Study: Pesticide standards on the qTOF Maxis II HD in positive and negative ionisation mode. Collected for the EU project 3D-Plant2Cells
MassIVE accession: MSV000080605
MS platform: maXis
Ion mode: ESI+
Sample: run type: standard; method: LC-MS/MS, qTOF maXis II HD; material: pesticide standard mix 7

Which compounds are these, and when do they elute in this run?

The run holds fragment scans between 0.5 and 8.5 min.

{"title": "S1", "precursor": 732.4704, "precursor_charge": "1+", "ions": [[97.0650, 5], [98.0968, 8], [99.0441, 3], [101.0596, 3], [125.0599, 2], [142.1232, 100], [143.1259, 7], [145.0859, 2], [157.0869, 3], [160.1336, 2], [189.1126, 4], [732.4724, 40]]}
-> [M+H]+, C41H65NO10, CCC1CCCC(OC2CCC(N(C)C)C(C)O2)C(C)C(=O)C2=CC3C(C=CC4CC(OC5OC(C)C(OC)C(OC)C5OC)CC43)C2CC(=O)O1, Spinosyn A [level 2] Stereochemistry is not determined. tR 195 s.

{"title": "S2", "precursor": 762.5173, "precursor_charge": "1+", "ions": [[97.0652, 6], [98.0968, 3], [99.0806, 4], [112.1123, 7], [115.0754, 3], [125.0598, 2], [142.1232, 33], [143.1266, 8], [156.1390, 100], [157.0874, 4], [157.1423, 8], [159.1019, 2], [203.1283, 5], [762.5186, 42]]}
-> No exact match. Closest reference: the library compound, CCOC1C(OC)C(C)OC(OC2CC3CCC4C(=CC5C(=O)C(C)C(OC6CCC(N(C)C)C(C)O6)CCCC(CC)OC(=O)CC54)C3C2)C1OC ([M+H]+ 748.4994), shifted by +14.0157 (+CH2). Ion C43H72NO10+, neutral C43H71NO10. Reads as one more CH2 (methylated form or homolog). The formula is firmer than the structure. tR 220 s.

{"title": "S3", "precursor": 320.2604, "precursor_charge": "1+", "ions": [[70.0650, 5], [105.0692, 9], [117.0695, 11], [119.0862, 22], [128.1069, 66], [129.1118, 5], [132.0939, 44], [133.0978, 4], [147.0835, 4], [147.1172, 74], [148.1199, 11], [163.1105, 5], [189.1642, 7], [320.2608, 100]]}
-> Ion C20H34NO2+, likely [M+H]+ of C20H33NO2; structure open. tR 191 s.

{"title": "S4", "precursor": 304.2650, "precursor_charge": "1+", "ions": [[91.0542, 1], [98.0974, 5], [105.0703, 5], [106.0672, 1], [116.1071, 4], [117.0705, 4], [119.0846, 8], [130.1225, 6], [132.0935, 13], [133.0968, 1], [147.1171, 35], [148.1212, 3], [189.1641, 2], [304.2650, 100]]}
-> Fenpropimorph, CC(Cc1ccc(C(C)(C)C)cc1)CN1CC(C)OC(C)C1; C20H33NO, [M+H]+. No standard was run. Class: Benzene and substituted derivatives. tR 144 s.
Candidates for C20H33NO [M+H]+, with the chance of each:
  Fenpropimorph, CC(Cc1ccc(C(C)(C)C)cc1)CN1CC(C)OC(C)C1 (1.00)
  something else (0.00)

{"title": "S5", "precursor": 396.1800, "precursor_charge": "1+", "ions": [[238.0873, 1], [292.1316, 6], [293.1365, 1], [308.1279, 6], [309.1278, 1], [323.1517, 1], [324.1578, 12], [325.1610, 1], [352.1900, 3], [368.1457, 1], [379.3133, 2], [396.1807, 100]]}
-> Ion C21H27NNaO5+, likely [M+Na]+ of C21H27NO5; structure open. Class: Benzene and substituted derivatives. tR 196 s.
Candidates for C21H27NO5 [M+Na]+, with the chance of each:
  Spirotetramat, CCOC(=O)OC1=C(c2cc(C)ccc2C)C(=O)NC12CCC(OC)CC2 (0.30)
  CCOC(=O)OC1=C(c2cc(C)ccc2C)C(=O)CC12CCN(OC)CC2 (0.06)
  CCOC(=O)OC1=CC(=O)N(c2cc(C)ccc2C)C12CCC(OC)CC2 (0.05)
  COC1CCC2(CC1)NC(=O)C(c1cc(C)ccc1C)=C2OC(=O)C(C)O (0.04)
  something else (0.55)

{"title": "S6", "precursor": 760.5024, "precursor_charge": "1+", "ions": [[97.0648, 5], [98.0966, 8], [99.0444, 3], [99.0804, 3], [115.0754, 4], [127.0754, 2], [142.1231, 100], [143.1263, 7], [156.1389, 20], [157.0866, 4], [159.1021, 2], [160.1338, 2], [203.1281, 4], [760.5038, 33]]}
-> Ion formula C43H70NO10+; adduct and structure open. tR 223 s.

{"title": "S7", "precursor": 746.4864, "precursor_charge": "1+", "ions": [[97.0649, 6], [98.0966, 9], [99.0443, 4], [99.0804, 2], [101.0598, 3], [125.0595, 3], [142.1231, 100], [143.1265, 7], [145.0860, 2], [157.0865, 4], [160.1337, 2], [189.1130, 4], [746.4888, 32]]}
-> Spinosyn D, C42H67NO10, [M+H]+, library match (level 2). SMILES CCC1CCCC(OC2CCC(N(C)C)C(C)O2)C(C)C(=O)C2=CC3C(C=C(C)C4CC(OC5OC(C)C(OC)C(OC)C5OC)CC43)C2CC(=O)O1 Regioisomers cannot be ruled out by MS2. tR 211 s.

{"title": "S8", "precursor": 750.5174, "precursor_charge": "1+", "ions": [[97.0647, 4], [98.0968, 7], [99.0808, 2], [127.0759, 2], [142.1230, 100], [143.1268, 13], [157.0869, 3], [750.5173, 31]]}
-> Ion formula C42H72NO10+; adduct and structure open. Class: Organooxygen compounds. tR 228 s.

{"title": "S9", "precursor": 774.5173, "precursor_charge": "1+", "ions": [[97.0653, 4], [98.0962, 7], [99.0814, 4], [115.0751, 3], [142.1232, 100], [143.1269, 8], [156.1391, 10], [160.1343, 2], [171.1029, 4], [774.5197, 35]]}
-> Ion formula C44H72NO10+; adduct and structure open. Class: Organooxygen compounds. tR 235 s.

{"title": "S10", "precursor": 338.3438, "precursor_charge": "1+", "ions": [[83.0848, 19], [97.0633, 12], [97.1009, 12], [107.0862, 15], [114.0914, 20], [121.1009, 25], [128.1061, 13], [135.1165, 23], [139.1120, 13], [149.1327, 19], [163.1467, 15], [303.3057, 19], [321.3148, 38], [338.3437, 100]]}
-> Ion C22H44NO+, likely [M+H]+ of C22H43NO; structure open. tR 324 s.

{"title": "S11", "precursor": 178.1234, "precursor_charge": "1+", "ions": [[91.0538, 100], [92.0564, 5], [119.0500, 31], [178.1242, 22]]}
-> Ion formula C11H16NO+; adduct and structure open. tR 105 s.
Candidates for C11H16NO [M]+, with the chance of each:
  (2-formylphenyl)methyl-trimethylazanium, C[N+](C)(C)Cc1ccccc1C=O (0.38)
  (4-formylphenyl)methyl-trimethylazanium, C[N+](C)(C)Cc1ccc(C=O)cc1 (0.25)
  trimethyl-(2-oxo-1-phenylethyl)azanium, C[N+](C)(C)C(C=O)c1ccccc1 (0.05)
  trimethyl(phenacyl)azanium, C[N+](C)(C)CC(=O)c1ccccc1 (0.05)
  something else (0.27)

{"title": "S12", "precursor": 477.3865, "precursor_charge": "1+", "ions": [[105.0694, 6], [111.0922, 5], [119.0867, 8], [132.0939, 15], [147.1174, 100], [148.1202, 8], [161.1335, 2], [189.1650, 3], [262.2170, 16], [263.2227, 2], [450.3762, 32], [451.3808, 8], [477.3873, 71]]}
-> Ion formula probably C32H49N2O+. tR 311 s.

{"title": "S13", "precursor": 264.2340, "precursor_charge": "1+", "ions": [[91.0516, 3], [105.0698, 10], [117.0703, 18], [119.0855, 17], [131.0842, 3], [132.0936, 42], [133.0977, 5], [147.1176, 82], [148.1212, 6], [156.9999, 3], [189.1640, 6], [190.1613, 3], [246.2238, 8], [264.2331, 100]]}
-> Ion formula C17H30NO+; adduct and structure open. Class: Benzene and substituted derivatives. tR 175 s.

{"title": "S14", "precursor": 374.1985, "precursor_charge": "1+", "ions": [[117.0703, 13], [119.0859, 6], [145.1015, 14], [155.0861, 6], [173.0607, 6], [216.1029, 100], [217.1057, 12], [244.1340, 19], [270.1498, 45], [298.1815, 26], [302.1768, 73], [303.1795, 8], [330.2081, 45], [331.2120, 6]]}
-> C21H27NO5, seen as [M+H]+. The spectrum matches Spirotetramat, c1(C2=C(OC(=O)OCC)C3(CCC(OC)CC3)NC2=O)cc(C)ccc1C (MSI level 2). Class: Benzenoids / Benzene and substituted derivatives. tR 196 s.

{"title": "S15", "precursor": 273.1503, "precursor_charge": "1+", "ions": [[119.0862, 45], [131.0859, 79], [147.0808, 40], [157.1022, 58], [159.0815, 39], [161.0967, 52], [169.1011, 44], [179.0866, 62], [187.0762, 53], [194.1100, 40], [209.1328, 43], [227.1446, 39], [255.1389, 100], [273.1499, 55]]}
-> Ion C17H21O3+, likely [M+H]+ of C17H20O3; structure open. tR 204 s.
Candidates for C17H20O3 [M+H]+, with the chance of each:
  Spiromesifen Metabolite M01, Cc1cc(C)c(C2=C(O)C3(CCCC3)OC2=O)c(C)c1 (0.32)
  Cc1cc(C2CC2)cc(C)c1C1=C(O)C(C)(C)OC1=O (0.07)
  Cc1cc(C)c2c(c1)C(O)C1C2C(=O)OC12CCCC2 (0.04)
  C=C(C)C1(C)OC(=O)C(c2c(C)cc(C)cc2C)=C1O (0.03)
  something else (0.54)

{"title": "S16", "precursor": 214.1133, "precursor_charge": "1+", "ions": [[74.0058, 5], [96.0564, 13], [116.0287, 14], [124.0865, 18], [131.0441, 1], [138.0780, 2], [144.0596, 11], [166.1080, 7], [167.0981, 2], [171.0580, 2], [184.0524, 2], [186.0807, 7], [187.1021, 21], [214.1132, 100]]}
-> C8H15N5S, seen as [M+H]+. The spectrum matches Simetryn, CCNc1nc(NCC)nc(SC)n1 (MSI level 2). tR 334 s.
